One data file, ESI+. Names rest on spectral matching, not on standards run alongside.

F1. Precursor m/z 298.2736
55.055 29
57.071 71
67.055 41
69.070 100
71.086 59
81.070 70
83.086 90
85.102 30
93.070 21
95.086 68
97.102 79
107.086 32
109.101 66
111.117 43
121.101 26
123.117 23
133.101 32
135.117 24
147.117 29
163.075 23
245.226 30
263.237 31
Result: The ion is C18H36NO2+. (p = 1.00). Elutes at 279 s.
Peak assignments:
  55.055 C4H7+
  57.071 C4H9+
  67.055 C5H7+
  69.070 C5H9+
  71.086 C5H11+
  81.070 C6H9+
  83.086 C6H11+
  85.102 C6H13+
  93.070 C7H9+
  95.086 C7H11+
  97.102 C7H13+
  107.086 C8H11+
  109.101 C8H13+
  111.117 C8H15+
  121.101 C9H13+
  123.117 C9H15+
  133.101 C10H13+
  135.117 C10H15+
  147.117 C11H15+
  263.237 C18H31O+

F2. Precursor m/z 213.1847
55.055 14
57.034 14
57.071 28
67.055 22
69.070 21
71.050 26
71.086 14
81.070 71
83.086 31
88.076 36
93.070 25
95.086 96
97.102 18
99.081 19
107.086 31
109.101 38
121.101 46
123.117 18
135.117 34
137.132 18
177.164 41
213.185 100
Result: The ion is C13H25O2+. (p = 1.00). Elutes at 279 s.
Peak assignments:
  55.055 C4H7+
  57.034 C3H5O+
  57.071 C4H9+
  67.055 C5H7+
  69.070 C5H9+
  71.050 C4H7O+
  71.086 C5H11+
  81.070 C6H9+
  83.086 C6H11+
  93.070 C7H9+
  95.086 C7H11+
  97.102 C7H13+
  99.081 C6H11O+
  107.086 C8H11+
  109.101 C8H13+
  123.117 C9H15+
  135.117 C10H15+
  137.132 C10H17+
  177.164 C13H21+
  213.185 C13H25O2+ (precursor)

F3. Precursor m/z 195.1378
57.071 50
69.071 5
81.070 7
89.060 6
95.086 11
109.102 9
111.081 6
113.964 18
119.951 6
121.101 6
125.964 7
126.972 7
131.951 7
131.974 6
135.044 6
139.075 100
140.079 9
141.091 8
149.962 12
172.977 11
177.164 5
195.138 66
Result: Ion C12H19O2+, likely [M+H]+ of C12H18O2; structure open. (p = 0.93). Elutes at 280 s.
Peak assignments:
  57.071 C4H9+
  69.071 C5H9+
  81.070 C6H9+
  95.086 C7H11+
  109.102 C8H13+
  111.081 C7H11O+
  121.101 C9H13+
  139.075 C8H11O2+
  141.091 C8H13O2+
  195.138 C12H19O2+ (precursor)

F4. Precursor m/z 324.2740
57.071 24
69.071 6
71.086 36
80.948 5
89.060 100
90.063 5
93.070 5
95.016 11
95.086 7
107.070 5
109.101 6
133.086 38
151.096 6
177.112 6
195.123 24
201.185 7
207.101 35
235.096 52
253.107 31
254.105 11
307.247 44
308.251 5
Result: Ion C16H38NO5+, likely [M+NH4]+ of C16H34O5; structure open. Likely class: Organooxygen compounds. (p = 0.99). Elutes at 281 s.
Ranked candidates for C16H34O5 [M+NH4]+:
  CCCCCCCCOCCOCCOCCOCCO (42%)
  2-[2-[2-[2-(3-methylheptoxy)ethoxy]ethoxy]ethoxy]ethanol, CCCCC(C)CCOCCOCCOCCOCCO (3%)
  something else (55%)
Peak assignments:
  57.071 C4H9+
  69.071 C5H9+
  71.086 C5H11+
  89.060 C4H9O2+
  93.070 C7H9+
  95.086 C7H11+
  107.070 C4H11O3+
  109.101 C8H13+
  133.086 C6H13O3+
  151.096 C6H15O4+
  177.112 C8H17O4+
  195.123 C8H19O5+
  307.247 C16H35O5+

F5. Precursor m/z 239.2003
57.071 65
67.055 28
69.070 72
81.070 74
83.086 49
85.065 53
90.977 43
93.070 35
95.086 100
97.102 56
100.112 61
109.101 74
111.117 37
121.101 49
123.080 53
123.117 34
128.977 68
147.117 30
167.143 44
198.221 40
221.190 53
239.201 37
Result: The ion is C15H27O2+. (p = 1.00). Elutes at 282 s.
Peak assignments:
  57.071 C4H9+
  67.055 C5H7+
  69.070 C5H9+
  81.070 C6H9+
  83.086 C6H11+
  85.065 C5H9O+
  93.070 C7H9+
  95.086 C7H11+
  97.102 C7H13+
  109.101 C8H13+
  111.117 C8H15+
  121.101 C9H13+
  123.080 C8H11O+
  123.117 C9H15+
  167.143 C11H19O+
  221.190 C15H25O+
  239.201 C15H27O2+ (precursor)

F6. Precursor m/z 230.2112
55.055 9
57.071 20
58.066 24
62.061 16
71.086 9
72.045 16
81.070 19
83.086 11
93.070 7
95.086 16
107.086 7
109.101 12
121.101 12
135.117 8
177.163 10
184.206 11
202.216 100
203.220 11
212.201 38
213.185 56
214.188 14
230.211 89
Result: The ion is C13H28NO2+. (p = 0.97). Elutes at 283 s.
Ranked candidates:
  N-(2-hydroxyethyl)undecanamide, CCCCCCCCCCC(=O)NCCO as [M+H]+ (26%)
  Lyngbioic acid, CCCCCCCC1CC1CCC(=O)O as [M+NH4]+ (3%)
  something else (71%)
Peak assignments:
  55.055 C4H7+
  57.071 C4H9+
  58.066 C3H8N+
  62.061 C2H8NO+
  71.086 C5H11+
  72.045 C3H6NO+
  81.070 C6H9+
  83.086 C6H11+
  93.070 C7H9+
  95.086 C7H11+
  107.086 C8H11+
  109.101 C8H13+
  121.101 C9H13+
  135.117 C10H15+
  177.163 C13H21+
  184.206 C12H26N+
  202.216 C12H28NO+
  212.201 C13H26NO+
  213.185 C13H25O2+
  230.211 C13H28NO2+ (precursor)

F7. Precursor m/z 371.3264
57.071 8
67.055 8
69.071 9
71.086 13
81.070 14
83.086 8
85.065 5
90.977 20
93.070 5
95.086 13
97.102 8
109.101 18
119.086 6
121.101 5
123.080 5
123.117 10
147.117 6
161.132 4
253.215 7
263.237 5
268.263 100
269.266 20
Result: Formula C21H43N2O3, ion [M]+. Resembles Myristamidopropyl betaine (C(CCCCC)CCCCCCCC(=O)NCCC[N+](C)(C)CC(=O)O) but not peak for peak; possibly an isomer. Branching and double-bond position are not determined by this spectrum. Elutes at 284 s.
Peak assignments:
  57.071 C4H9+
  67.055 C5H7+
  69.071 C5H9+
  71.086 C5H11+
  81.070 C6H9+
  83.086 C6H11+
  95.086 C7H11+
  109.101 C8H13+
  123.117 C9H15+
  268.263 C17H34NO+

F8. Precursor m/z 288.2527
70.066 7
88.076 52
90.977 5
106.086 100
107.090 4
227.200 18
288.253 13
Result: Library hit: Lauryl diethanolamide; C16H33NO3; [M+H]+; CCCCCCCCCCCC(=O)N(CCO)CCO. The spectrum does not place double bonds or branches. Compound class: Lipids and lipid-like molecules / Fatty Acyls. Elutes at 285 s.
Peak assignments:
  70.066 C4H8N+
  88.076 C4H10NO+
  106.086 C4H12NO2+
  227.200 C14H27O2+
  288.253 C16H34NO3+ (precursor)

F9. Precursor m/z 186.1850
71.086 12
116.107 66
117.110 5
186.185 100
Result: Ion C11H24NO+, likely [M+H]+ of C11H23NO; structure open. (p = 0.95). Elutes at 288 s.
Ranked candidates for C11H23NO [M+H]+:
  CCC(C)CNC(=O)C(C)C(C)C (in silico) (12%)
  N-[(2S)-2-methylbutyl]hexanamide, CCCCCC(=O)NCC(C)CC (8%)
  3-methyl-N-(2-methylbutyl)pentanamide, CCC(C)CNC(=O)CC(C)CC (8%)
  N-pentylhexanamide, CCCCCNC(=O)CCCCC (7%)
  something else (65%)
Peak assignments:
  71.086 C5H11+
  116.107 C6H14NO+
  186.185 C11H24NO+ (precursor)

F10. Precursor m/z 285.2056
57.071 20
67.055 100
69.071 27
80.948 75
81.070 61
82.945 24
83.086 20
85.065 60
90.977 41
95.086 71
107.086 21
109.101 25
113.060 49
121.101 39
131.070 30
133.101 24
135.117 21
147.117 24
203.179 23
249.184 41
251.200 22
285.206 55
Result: The ion is C16H29O4+. (p = 0.99). Elutes at 290 s.
Peak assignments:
  57.071 C4H9+
  67.055 C5H7+
  69.071 C5H9+
  81.070 C6H9+
  83.086 C6H11+
  85.065 C5H9O+
  95.086 C7H11+
  107.086 C8H11+
  109.101 C8H13+
  113.060 C6H9O2+
  121.101 C9H13+
  131.070 C6H11O3+
  133.101 C10H13+
  135.117 C10H15+
  147.117 C11H15+
  203.179 C15H23+
  249.184 C16H25O2+
  285.206 C16H29O4+ (precursor)

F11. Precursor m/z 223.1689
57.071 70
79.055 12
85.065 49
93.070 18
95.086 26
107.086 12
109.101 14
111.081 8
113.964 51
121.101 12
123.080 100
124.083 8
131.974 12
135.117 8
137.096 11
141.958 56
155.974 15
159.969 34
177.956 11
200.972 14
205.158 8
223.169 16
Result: The ion is C14H23O2+. (p = 1.00). Elutes at 295 s.
Peak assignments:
  57.071 C4H9+
  79.055 C6H7+
  85.065 C5H9O+
  93.070 C7H9+
  95.086 C7H11+
  107.086 C8H11+
  109.101 C8H13+
  111.081 C7H11O+
  121.101 C9H13+
  123.080 C8H11O+
  135.117 C10H15+
  137.096 C9H13O+
  205.158 C14H21O+
  223.169 C14H23O2+ (precursor)

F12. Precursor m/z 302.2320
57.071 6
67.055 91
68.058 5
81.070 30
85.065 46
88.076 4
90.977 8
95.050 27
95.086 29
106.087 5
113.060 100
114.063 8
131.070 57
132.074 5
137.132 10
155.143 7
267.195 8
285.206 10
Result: The ion is C16H32NO4+. (p = 1.00). Elutes at 301 s.
Peak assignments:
  57.071 C4H9+
  67.055 C5H7+
  81.070 C6H9+
  85.065 C5H9O+
  95.050 C6H7O+
  95.086 C7H11+
  113.060 C6H9O2+
  131.070 C6H11O3+
  137.132 C10H17+
  155.143 C10H19O+
  285.206 C16H29O4+

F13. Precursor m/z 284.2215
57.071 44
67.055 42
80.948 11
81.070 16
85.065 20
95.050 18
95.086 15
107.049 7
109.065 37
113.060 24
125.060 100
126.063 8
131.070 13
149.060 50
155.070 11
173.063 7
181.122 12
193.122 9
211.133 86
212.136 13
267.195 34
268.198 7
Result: Ion C16H30NO3+, likely [M+NH4]+ of C16H26O3; structure open. (p = 0.97). Elutes at 303 s.
Peak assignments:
  57.071 C4H9+
  67.055 C5H7+
  81.070 C6H9+
  85.065 C5H9O+
  95.050 C6H7O+
  95.086 C7H11+
  107.049 C7H7O+
  109.065 C7H9O+
  113.060 C6H9O2+
  125.060 C7H9O2+
  131.070 C6H11O3+
  149.060 C9H9O2+
  155.070 C8H11O3+
  181.122 C11H17O2+
  211.133 C12H19O3+
  267.195 C16H27O3+

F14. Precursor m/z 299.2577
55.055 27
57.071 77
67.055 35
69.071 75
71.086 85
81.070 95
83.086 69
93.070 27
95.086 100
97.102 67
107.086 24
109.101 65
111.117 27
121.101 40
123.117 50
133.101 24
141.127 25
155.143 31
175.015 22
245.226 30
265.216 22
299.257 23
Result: The ion is C18H35O3+. Likely class: Fatty Acyls. (p = 1.00). Elutes at 305 s.
Peak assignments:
  55.055 C4H7+
  57.071 C4H9+
  67.055 C5H7+
  69.071 C5H9+
  71.086 C5H11+
  81.070 C6H9+
  83.086 C6H11+
  93.070 C7H9+
  95.086 C7H11+
  97.102 C7H13+
  107.086 C8H11+
  109.101 C8H13+
  111.117 C8H15+
  121.101 C9H13+
  123.117 C9H15+
  133.101 C10H13+
  141.127 C9H17O+
  155.143 C10H19O+
  245.226 C18H29+
  265.216 C17H29O2+
  299.257 C18H35O3+ (precursor)

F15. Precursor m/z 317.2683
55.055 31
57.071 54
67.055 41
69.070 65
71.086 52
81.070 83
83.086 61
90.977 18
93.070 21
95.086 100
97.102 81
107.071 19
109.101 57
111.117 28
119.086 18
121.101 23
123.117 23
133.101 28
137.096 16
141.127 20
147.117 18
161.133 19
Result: Tentative: 9,10-Dihydroxystearic acid (C18H36O4, [M+H]+), CCCCCCCCC(O)C(O)CCCCCCCC(=O)O, or a close isomer. Chain, branch and double-bond positions are not determined. Belongs to Fatty Acyls. Elutes at 305 s.
Peak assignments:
  55.055 C4H7+
  57.071 C4H9+
  67.055 C5H7+
  69.070 C5H9+
  71.086 C5H11+
  81.070 C6H9+
  83.086 C6H11+
  95.086 C7H11+
  97.102 C7H13+
  109.101 C8H13+

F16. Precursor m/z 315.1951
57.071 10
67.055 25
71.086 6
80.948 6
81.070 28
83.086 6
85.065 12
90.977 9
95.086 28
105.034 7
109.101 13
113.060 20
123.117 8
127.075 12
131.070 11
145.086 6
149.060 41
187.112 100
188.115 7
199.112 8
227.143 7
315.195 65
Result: The ion is C20H27O3+. (p = 1.00). Elutes at 311 s.
Peak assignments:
  57.071 C4H9+
  67.055 C5H7+
  71.086 C5H11+
  81.070 C6H9+
  83.086 C6H11+
  85.065 C5H9O+
  95.086 C7H11+
  105.034 C7H5O+
  109.101 C8H13+
  113.060 C6H9O2+
  123.117 C9H15+
  127.075 C7H11O2+
  131.070 C6H11O3+
  145.086 C7H13O3+
  149.060 C9H9O2+
  187.112 C13H15O+
  199.112 C14H15O+
  227.143 C16H19O+
  315.195 C20H27O3+ (precursor)

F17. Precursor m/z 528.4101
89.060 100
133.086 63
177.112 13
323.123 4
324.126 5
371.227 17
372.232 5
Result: Ion C26H58NO9+, likely [M+NH4]+ of C26H54O9; structure open. Likely class: Organooxygen compounds. (p = 0.98). Elutes at 313 s.
Ranked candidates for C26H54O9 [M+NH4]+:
  CCCCCCCCCCOCCOCCOCCOCCOCCOCCOCCOCCO (12%)
  CCCCCCC(CCC)OCCOCCOCCOCCOCCOCCOCCOCCO (7%)
  CCCCCCCCC(C)OCCOCCOCCOCCOCCOCCOCCOCCO (in silico) (4%)
  something else (77%)
Peak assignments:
  89.060 C4H9O2+
  133.086 C6H13O3+
  177.112 C8H17O4+
  371.227 C16H35O9+

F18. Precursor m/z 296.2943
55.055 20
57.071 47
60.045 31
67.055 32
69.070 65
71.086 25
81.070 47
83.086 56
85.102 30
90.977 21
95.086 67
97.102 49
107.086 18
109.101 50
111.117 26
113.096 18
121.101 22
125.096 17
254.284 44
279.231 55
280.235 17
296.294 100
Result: The ion is C19H38NO+. (p = 0.99). Elutes at 315 s.
Peak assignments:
  55.055 C4H7+
  57.071 C4H9+
  60.045 C2H6NO+
  67.055 C5H7+
  69.070 C5H9+
  71.086 C5H11+
  81.070 C6H9+
  83.086 C6H11+
  85.102 C6H13+
  95.086 C7H11+
  97.102 C7H13+
  107.086 C8H11+
  109.101 C8H13+
  111.117 C8H15+
  113.096 C7H13O+
  121.101 C9H13+
  125.096 C8H13O+
  254.284 C17H36N+
  296.294 C19H38NO+ (precursor)

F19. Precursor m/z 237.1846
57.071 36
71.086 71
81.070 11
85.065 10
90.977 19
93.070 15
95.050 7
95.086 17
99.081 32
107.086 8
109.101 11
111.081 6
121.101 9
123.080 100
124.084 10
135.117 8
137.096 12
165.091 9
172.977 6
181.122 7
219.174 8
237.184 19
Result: The ion is C15H25O2+. (p = 1.00). Elutes at 317 s.
Peak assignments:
  57.071 C4H9+
  71.086 C5H11+
  81.070 C6H9+
  85.065 C5H9O+
  93.070 C7H9+
  95.050 C6H7O+
  95.086 C7H11+
  99.081 C6H11O+
  107.086 C8H11+
  109.101 C8H13+
  111.081 C7H11O+
  121.101 C9H13+
  123.080 C8H11O+
  135.117 C10H15+
  137.096 C9H13O+
  165.091 C10H13O2+
  181.122 C11H17O2+
  219.174 C15H23O+
  237.184 C15H25O2+ (precursor)

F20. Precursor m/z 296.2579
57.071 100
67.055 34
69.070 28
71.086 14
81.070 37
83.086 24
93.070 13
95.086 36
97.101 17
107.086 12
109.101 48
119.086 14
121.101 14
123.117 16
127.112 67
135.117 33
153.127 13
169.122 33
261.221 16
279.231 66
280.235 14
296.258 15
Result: The ion is C18H34NO2+. (p = 0.99). Elutes at 317 s.
Peak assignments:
  57.071 C4H9+
  67.055 C5H7+
  69.070 C5H9+
  71.086 C5H11+
  81.070 C6H9+
  83.086 C6H11+
  93.070 C7H9+
  95.086 C7H11+
  97.101 C7H13+
  107.086 C8H11+
  109.101 C8H13+
  119.086 C9H11+
  121.101 C9H13+
  123.117 C9H15+
  127.112 C8H15O+
  135.117 C10H15+
  153.127 C10H17O+
  169.122 C10H17O2+
  261.221 C18H29O+
  279.231 C18H31O2+
  296.258 C18H34NO2+ (precursor)

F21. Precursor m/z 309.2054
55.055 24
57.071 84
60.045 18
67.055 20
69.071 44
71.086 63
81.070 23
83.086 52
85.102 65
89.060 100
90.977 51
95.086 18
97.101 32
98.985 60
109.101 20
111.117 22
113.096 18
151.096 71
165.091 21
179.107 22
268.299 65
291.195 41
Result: The ion is C18H29O4+. (p = 0.99). Elutes at 319 s.
Peak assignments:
  55.055 C4H7+
  57.071 C4H9+
  67.055 C5H7+
  69.071 C5H9+
  71.086 C5H11+
  81.070 C6H9+
  83.086 C6H11+
  85.102 C6H13+
  95.086 C7H11+
  97.101 C7H13+
  109.101 C8H13+
  111.117 C8H15+
  113.096 C7H13O+
  151.096 C6H15O4+
  165.091 C10H13O2+
  179.107 C11H15O2+
  291.195 C18H27O3+

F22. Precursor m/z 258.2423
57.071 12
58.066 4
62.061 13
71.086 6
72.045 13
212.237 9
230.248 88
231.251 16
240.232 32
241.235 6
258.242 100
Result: Ion C15H32NO2+, likely [M+H]+ of C15H31NO2; structure open. Likely class: Carboxylic acids and derivatives. (p = 0.93). Elutes at 322 s.
Ranked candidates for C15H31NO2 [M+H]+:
  CCCCCCCCCCCCN(C=O)CCO (in silico) (20%)
  something else (80%)
Peak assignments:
  57.071 C4H9+
  58.066 C3H8N+
  62.061 C2H8NO+
  71.086 C5H11+
  72.045 C3H6NO+
  212.237 C14H30N+
  230.248 C14H32NO+
  240.232 C15H30NO+
  258.242 C15H32NO2+ (precursor)

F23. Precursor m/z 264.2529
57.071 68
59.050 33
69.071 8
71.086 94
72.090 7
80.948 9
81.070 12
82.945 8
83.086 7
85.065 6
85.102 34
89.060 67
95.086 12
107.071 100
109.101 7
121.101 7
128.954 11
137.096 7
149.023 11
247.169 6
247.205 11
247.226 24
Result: Ion C14H34NO3+, likely [M+NH4]+ of C14H30O3; structure open. (p = 0.95). Elutes at 323 s.
Ranked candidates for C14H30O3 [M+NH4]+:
  2-(2-decoxyethoxy)ethanol, CCCCCCCCCCOCCOCCO (24%)
  2-[2-(8-methylnonoxy)ethoxy]ethanol, CC(C)CCCCCCCOCCOCCO (8%)
  2-[2-(7-methylnonoxy)ethoxy]ethanol, CCC(C)CCCCCCOCCOCCO (4%)
  something else (64%)
Peak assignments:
  57.071 C4H9+
  59.050 C3H7O+
  69.071 C5H9+
  71.086 C5H11+
  81.070 C6H9+
  83.086 C6H11+
  85.065 C5H9O+
  85.102 C6H13+
  95.086 C7H11+
  107.071 C4H11O3+
  109.101 C8H13+
  121.101 C9H13+
  247.226 C14H31O3+

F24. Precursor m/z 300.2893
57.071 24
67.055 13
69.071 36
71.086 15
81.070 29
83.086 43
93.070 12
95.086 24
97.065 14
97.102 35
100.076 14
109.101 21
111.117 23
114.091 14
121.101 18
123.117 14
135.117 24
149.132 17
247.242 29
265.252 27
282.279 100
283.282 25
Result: The ion is C18H38NO2+. Likely class: Fatty Acyls. (p = 1.00). Elutes at 324 s.
Peak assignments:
  57.071 C4H9+
  67.055 C5H7+
  69.071 C5H9+
  71.086 C5H11+
  81.070 C6H9+
  83.086 C6H11+
  93.070 C7H9+
  95.086 C7H11+
  97.065 C6H9O+
  97.102 C7H13+
  100.076 C5H10NO+
  109.101 C8H13+
  111.117 C8H15+
  114.091 C6H12NO+
  121.101 C9H13+
  123.117 C9H15+
  135.117 C10H15+
  149.132 C11H17+
  247.242 C18H31+
  265.252 C18H33O+
  282.279 C18H36NO+

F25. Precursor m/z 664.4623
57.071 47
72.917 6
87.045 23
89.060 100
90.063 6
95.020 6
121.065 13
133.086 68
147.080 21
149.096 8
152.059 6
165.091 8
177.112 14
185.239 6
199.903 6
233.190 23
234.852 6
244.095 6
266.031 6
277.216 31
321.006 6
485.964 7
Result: Ion C34H66NO11+, likely [M+NH4]+ of C34H62O11; structure open. (p = 0.95). Elutes at 325 s.
Ranked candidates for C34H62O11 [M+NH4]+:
  Oxtoxynol-10, CC(C)(C)CC(C)(C)c1ccc(OCCOCCOCCOCCOCCOCCOCCOCCOCCOCCO)cc1 (48%)
  CCCCCCCCc1ccc(OCCOCCOCCOCCOCCOCCOCCOCCOCCOCCO)cc1 (10%)
  something else (42%)
Peak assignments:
  57.071 C4H9+
  87.045 C4H7O2+
  89.060 C4H9O2+
  121.065 C8H9O+
  133.086 C6H13O3+
  147.080 C10H11O+
  149.096 C10H13O+
  165.091 C10H13O2+
  177.112 C8H17O4+
  233.190 C16H25O+
  277.216 C18H29O2+

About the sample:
Acquired on: Q Exactive
Run type: blank
Study: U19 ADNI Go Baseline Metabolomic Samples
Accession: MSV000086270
